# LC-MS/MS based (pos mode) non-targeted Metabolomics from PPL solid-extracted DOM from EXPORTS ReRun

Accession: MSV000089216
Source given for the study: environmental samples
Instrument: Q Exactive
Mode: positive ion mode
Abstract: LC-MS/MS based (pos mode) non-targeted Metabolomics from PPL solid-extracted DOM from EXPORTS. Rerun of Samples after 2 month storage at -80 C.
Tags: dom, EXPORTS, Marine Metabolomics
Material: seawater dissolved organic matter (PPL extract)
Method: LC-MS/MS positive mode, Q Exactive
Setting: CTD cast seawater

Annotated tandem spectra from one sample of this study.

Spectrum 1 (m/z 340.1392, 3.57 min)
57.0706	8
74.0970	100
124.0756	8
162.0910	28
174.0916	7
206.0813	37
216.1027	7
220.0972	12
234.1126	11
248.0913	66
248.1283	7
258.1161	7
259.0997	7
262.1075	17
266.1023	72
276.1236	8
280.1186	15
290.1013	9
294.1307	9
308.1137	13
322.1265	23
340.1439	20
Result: Likely formula C16H21NO7 ([M+H]+, ion C16H22NO7+).
Peaks:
340.1439 C16H22NO7+ precursor
308.1137 C15H18NO6+ (CH4O lost)
280.1186 C14H18NO5+ (C2H4O2 lost)
276.1236 C15H18NO4+ (CH2O2 + H2O lost)
266.1023 C13H16NO5+ (C3H6O2 lost)
262.1075 C14H16NO4+ (C2H6O3 lost)
248.1283 C14H18NO3+ (C2H4O4 lost)
234.1126 C13H16NO3+ (C3H6O4 lost)
220.0972 C12H14NO3+ (C4H8O4 lost)
216.1027 C13H14NO2+ (C3H8O5 lost)
206.0813 C11H12NO3+ (C5H10O4 lost)
174.0916 C11H12NO+ (C5H10O6 lost)
162.0910 C10H12NO+ (C6H10O6 lost)
124.0756 C7H10NO+
74.0970 C4H12N+
57.0706 C4H9+

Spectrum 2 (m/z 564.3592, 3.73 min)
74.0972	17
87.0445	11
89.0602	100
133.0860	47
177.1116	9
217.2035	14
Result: The ion is C24H54NO13+.
Peaks:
133.0860 C6H13O3+
89.0602 C4H9O2+
87.0445 C4H7O2+

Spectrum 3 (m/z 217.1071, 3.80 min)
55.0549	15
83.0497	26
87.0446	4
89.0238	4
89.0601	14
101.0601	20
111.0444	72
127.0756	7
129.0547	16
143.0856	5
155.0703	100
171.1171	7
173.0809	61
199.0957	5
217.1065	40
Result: Likely formula C10H16O5 ([M+H]+, ion C10H17O5+).
Structure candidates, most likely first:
Lactone G (AA-DEG), O=C1CCCCC(=O)OCCOCCO1 as [M+H]+ (30%)
bis(2-hydroxyethyl) hexanedioate, O=C(CCCCC(=O)OCCO)OCCO as [M+H-H2O]+ (14%)
something else (56%)
Peaks:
217.1065 C10H17O5+ precursor
173.0809 C8H13O4+ (C2H4O lost)
155.0703 C8H11O3+ (C2H6O2 lost)
129.0547 C6H9O3+ (C4H8O2 lost)
127.0756 C7H11O2+ (C3H6O3 lost)
111.0444 C6H7O2+ (C4H10O3 lost)
101.0601 C5H9O2+ (C5H8O3 lost)
89.0601 C4H9O2+ (C6H8O3 lost)
89.0238 C3H5O3+ (C7H12O2 lost)
87.0446 C4H7O2+ (C6H10O3 lost)
83.0497 C5H7O+ (C5H10O4 lost)
55.0549 C4H7+ (C6H10O5 lost)

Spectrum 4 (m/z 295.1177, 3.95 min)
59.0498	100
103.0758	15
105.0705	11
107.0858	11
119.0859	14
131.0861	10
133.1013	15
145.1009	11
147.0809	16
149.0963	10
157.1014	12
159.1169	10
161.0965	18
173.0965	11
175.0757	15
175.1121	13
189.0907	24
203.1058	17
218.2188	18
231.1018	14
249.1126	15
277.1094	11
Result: Likely formula C15H18O6 ([M+H]+, ion C15H19O6+).
Structure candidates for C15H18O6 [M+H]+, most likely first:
Merrilactone A, CC12OC3C4(C)C(=O)OCC4(C)C4(CC1O)OC(=O)CC324 (10%)
something else (90%)
Peaks:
249.1126 C14H17O4+ (CH2O2 lost)
231.1018 C14H15O3+ (CH2O2 + H2O lost)
189.0907 C12H13O2+ (C3H6O4 lost)
175.1121 C12H15O+ (C3H4O5 lost)
175.0757 C11H11O2+ (C4H8O4 lost)
173.0965 C12H13O+ (C3H6O5 lost)
161.0965 C11H13O+ (C4H6O5 lost)
159.1169 C12H15+ (C3H4O6 lost)
157.1014 C12H13+ (C3H6O6 lost)
149.0963 C10H13O+ (C5H6O5 lost)
147.0809 C10H11O+ (C5H8O5 lost)
145.1009 C11H13+ (C4H6O6 lost)
133.1013 C10H13+ (C5H6O6 lost)
131.0861 C10H11+ (C5H8O6 lost)
119.0859 C9H11+ (C6H8O6 lost)
107.0858 C8H11+ (C7H8O6 lost)
105.0705 C8H9+ (C7H10O6 lost)
103.0758 C5H11O2+ (C10H8O4 lost)
59.0498 C3H7O+

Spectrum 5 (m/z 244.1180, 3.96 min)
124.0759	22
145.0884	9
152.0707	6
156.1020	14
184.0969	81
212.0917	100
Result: The ion is C11H18NO5+.
Peaks:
212.0917 C10H14NO4+ (CH4O lost)
184.0969 C9H14NO3+ (C2H4O2 lost)
156.1020 C8H14NO2+ (C3H4O3 lost)
152.0707 C8H10NO2+ (C3H8O3 lost)
124.0759 C7H10NO+ (C4H8O4 lost)

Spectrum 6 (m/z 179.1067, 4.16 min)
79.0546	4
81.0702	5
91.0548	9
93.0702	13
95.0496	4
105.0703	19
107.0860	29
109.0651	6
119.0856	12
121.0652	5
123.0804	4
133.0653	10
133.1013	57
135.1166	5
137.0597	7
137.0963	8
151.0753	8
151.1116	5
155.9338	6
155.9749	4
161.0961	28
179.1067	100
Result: The ion is C11H15O2+.
Peaks:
179.1067 C11H15O2+ precursor
161.0961 C11H13O+ (H2O lost)
151.1116 C10H15O+ (CO lost)
151.0753 C9H11O2+ (C2H4 lost)
137.0963 C9H13O+ (C2H2O lost)
137.0597 C8H9O2+ (C3H6 lost)
135.1166 C10H15+ (CO2 lost)
133.1013 C10H13+ (CH2O2 lost)
133.0653 C9H9O+ (C2H6O lost)
123.0804 C8H11O+ (C3H4O lost)
121.0652 C8H9O+ (C3H6O lost)
119.0856 C9H11+ (C2H4O2 lost)
109.0651 C7H9O+ (C4H6O lost)
107.0860 C8H11+ (C3H4O2 lost)
105.0703 C8H9+ (C3H6O2 lost)
95.0496 C6H7O+ (C5H8O lost)
93.0702 C7H9+ (C4H6O2 lost)
91.0548 C7H7+ (C4H8O2 lost)
81.0702 C6H9+ (C5H6O2 lost)
79.0546 C6H7+ (C5H8O2 lost)

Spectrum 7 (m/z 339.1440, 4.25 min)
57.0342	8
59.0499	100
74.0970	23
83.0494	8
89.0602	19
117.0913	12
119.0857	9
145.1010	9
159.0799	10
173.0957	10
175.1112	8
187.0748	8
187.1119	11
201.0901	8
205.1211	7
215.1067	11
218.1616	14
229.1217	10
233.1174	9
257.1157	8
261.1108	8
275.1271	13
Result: Likely formula C17H22O7 ([M+H]+, ion C17H23O7+).
Peaks:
233.1174 C14H17O3+ (C3H6O4 lost)
215.1067 C14H15O2+ (C3H8O5 lost)
187.1119 C13H15O+ (C4H8O6 lost)
173.0957 C12H13O+ (C5H10O6 lost)
159.0799 C11H11O+ (C6H12O6 lost)
145.1010 C11H13+ (C6H10O7 lost)
119.0857 C9H11+
117.0913 C6H13O2+
89.0602 C4H9O2+
83.0494 C5H7O+
59.0499 C3H7O+
57.0342 C3H5O+

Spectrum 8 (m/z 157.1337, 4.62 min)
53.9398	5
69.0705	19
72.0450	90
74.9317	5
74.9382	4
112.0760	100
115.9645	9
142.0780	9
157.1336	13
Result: Likely formula C8H16N2O ([M+H]+, ion C8H17N2O+).
Structure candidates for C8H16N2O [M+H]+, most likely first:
N,N-dimethylpiperidine-1-carboxamide, CN(C)C(=O)N1CCCCC1 (43%)
something else (57%)
Peaks:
157.1336 C8H17N2O+ precursor
112.0760 C6H10NO+ (C2H7N lost)
72.0450 C3H6NO+ (C5H11N lost)
69.0705 C5H9+ (C3H8N2O lost)

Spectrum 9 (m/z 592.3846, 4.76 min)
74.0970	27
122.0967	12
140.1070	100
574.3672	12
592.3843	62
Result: The ion is C33H54NO8+.
Peaks:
592.3843 C33H54NO8+ precursor
140.1070 C8H14NO+
122.0967 C8H12N+
74.0970 C4H12N+

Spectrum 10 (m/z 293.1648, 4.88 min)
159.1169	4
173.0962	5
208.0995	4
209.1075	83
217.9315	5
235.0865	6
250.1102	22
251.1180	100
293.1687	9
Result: Tentative composition C19H21N2O+.
Peaks:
293.1687 C19H21N2O+ precursor
251.1180 C16H15N2O+ (C3H6 lost)
250.1102 C16H14N2O+•
235.0865 C15H11N2O+ (C4H10 lost)
209.1075 C14H13N2+ (C5H8O lost)
173.0962 C12H13O+ (C7H8N2 lost)
159.1169 C12H15+ (C7H6N2O lost)

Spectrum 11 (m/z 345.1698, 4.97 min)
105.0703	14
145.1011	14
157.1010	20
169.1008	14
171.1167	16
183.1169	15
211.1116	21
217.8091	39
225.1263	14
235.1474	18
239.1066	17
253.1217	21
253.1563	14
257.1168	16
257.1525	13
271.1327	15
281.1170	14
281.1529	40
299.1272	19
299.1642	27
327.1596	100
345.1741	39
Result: The ion is C20H25O5+.
Peaks:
345.1741 C20H25O5+ precursor
327.1596 C20H23O4+ (H2O lost)
299.1642 C19H23O3+ (CH2O2 lost)
271.1327 C17H19O3+ (C3H6O2 lost)
239.1066 C16H15O2+ (C4H10O3 lost)
211.1116 C15H15O+ (C5H10O4 lost)
183.1169 C14H15+ (C6H10O5 lost)
171.1167 C13H15+ (C7H10O5 lost)
169.1008 C13H13+ (C7H12O5 lost)
157.1010 C12H13+ (C8H12O5 lost)
145.1011 C11H13+
105.0703 C8H9+

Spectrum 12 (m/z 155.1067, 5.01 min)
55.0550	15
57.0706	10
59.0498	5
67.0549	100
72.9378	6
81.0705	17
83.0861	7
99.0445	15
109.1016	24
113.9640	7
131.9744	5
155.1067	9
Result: Likely formula C9H14O2 ([M+H]+, ion C9H15O2+).
Peaks:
155.1067 C9H15O2+ precursor
109.1016 C8H13+ (CH2O2 lost)
99.0445 C5H7O2+ (C4H8 lost)
83.0861 C6H11+ (C3H4O2 lost)
81.0705 C6H9+ (C3H6O2 lost)
67.0549 C5H7+ (C4H8O2 lost)
59.0498 C3H7O+ (C6H8O lost)
57.0706 C4H9+ (C5H6O2 lost)
55.0550 C4H7+ (C5H8O2 lost)

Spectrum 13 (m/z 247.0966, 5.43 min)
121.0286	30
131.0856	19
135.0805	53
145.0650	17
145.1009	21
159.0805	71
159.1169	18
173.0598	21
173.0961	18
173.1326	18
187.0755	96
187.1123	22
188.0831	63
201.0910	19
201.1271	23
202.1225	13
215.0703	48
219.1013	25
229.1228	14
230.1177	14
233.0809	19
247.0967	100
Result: The ion is C14H15O4+.
Peaks:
247.0967 C14H15O4+ precursor
233.0809 C13H13O4+ (CH2 lost)
219.1013 C13H15O3+ (CO lost)
215.0703 C13H11O3+ (CH4O lost)
201.0910 C13H13O2+ (CH2O2 lost)
188.0831 C12H12O2+•
187.0755 C12H11O2+ (C2H4O2 lost)
173.0961 C12H13O+ (C2H2O3 lost)
173.0598 C11H9O2+ (C3H6O2 lost)
159.1169 C12H15+ (C2O4 lost)
159.0805 C11H11O+ (C3H4O3 lost)
145.1009 C11H13+ (C3H2O4 lost)
145.0650 C10H9O+ (C4H6O3 lost)
135.0805 C9H11O+ (C5H4O3 lost)
131.0856 C10H11+ (C4H4O4 lost)
121.0286 C7H5O2+ (C7H10O2 lost)

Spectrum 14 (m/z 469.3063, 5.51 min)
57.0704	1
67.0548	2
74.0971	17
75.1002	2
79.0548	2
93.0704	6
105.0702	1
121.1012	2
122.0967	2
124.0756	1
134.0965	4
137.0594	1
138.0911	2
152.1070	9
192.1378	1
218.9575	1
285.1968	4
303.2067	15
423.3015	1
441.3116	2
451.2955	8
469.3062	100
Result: The ion is C28H41N2O4+.
Peaks:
469.3062 C28H41N2O4+ precursor
451.2955 C28H39N2O3+ (H2O lost)
441.3116 C27H41N2O3+ (CO lost)
423.3015 C27H39N2O2+ (CH2O2 lost)
303.2067 C18H27N2O2+ (C10H14O2 lost)
285.1968 C18H25N2O+ (C10H16O3 lost)
152.1070 C9H14NO+
138.0911 C8H12NO+
137.0594 C8H9O2+
134.0965 C9H12N+
124.0756 C7H10NO+
122.0967 C8H12N+
121.1012 C9H13+
105.0702 C8H9+
93.0704 C7H9+
79.0548 C6H7+
74.0971 C4H12N+
67.0548 C5H7+
57.0704 C4H9+

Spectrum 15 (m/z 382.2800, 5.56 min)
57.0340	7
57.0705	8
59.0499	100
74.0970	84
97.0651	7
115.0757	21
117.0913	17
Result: The ion is C18H40NO7+.
Peaks:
117.0913 C6H13O2+
115.0757 C6H11O2+
97.0651 C6H9O+
59.0499 C3H7O+
57.0705 C4H9+
57.0340 C3H5O+

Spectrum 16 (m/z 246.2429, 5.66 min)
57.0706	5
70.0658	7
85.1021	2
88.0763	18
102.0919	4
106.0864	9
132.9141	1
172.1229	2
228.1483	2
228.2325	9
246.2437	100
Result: The ion is C14H32NO2+.
Peaks:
246.2437 C14H32NO2+ precursor
228.2325 C14H30NO+ (H2O lost)
85.1021 C6H13+ (C8H19NO2 lost)
57.0706 C4H9+ (C10H23NO2 lost)

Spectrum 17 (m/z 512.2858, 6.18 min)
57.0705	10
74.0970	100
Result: The ion is C26H42NO9+. This ion alone may not settle the call.
Peaks:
74.0970 C4H12N+
57.0705 C4H9+

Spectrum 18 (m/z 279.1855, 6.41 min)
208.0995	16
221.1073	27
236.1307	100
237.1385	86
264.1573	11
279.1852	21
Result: Likely formula C19H22N2 ([M+H]+, ion C19H23N2+).
Structure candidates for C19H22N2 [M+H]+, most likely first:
CCN(c1ccc(-c2cc3ccccc3[nH]2)cc1)C(C)C (in silico) (10%)
something else (90%)
Peaks:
279.1852 C19H23N2+ precursor
237.1385 C16H17N2+ (C3H6 lost)
236.1307 C16H16N2+•
221.1073 C15H13N2+ (C4H10 lost)
208.0995 C14H12N2+•

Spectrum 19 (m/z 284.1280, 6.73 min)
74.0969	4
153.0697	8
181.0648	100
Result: The ion is C17H18NO3+.
Peaks:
181.0648 C13H9O+ (C4H9NO2 lost)
153.0697 C12H9+ (C5H9NO3 lost)

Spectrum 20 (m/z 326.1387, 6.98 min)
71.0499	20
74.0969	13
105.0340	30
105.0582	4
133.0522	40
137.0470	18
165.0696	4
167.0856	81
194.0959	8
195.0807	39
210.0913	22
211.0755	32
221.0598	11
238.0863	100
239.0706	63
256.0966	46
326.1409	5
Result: The ion is C19H20NO4+.
Peaks:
326.1409 C19H20NO4+ precursor
256.0966 C15H14NO3+ (C4H6O lost)
239.0706 C15H11O3+ (C4H9NO lost)
238.0863 C15H12NO2+ (C4H8O2 lost)
221.0598 C15H9O2+ (C4H11NO2 lost)
211.0755 C14H11O2+ (C5H9NO2 lost)
210.0913 C14H12NO+ (C5H8O3 lost)
195.0807 C14H11O+ (C5H9NO3 lost)
167.0856 C13H11+ (C6H9NO4 lost)
165.0696 C13H9+ (C6H11NO4 lost)
137.0470 C7H7NO2+•
133.0522 C8H7NO+•
105.0340 C7H5O+
74.0969 C4H12N+
71.0499 C4H7O+

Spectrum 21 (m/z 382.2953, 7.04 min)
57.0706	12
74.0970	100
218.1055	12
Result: The ion is C22H40NO4+.
Peaks:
74.0970 C4H12N+
57.0706 C4H9+

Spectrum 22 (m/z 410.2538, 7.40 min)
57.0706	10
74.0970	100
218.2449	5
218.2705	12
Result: The ion is C22H36NO6+.
Peaks:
74.0970 C4H12N+
57.0706 C4H9+

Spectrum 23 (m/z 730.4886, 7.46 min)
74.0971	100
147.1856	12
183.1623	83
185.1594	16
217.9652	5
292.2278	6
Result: No annotation.

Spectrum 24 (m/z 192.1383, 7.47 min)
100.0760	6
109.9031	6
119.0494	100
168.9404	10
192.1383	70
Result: The ion is C12H18NO+.
Peaks:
192.1383 C12H18NO+ precursor
119.0494 C8H7O+ (C4H11N lost)
100.0760 C5H10NO+ (C7H8 lost)

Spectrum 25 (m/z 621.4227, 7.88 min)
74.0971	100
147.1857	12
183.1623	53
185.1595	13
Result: No confident match or formula.
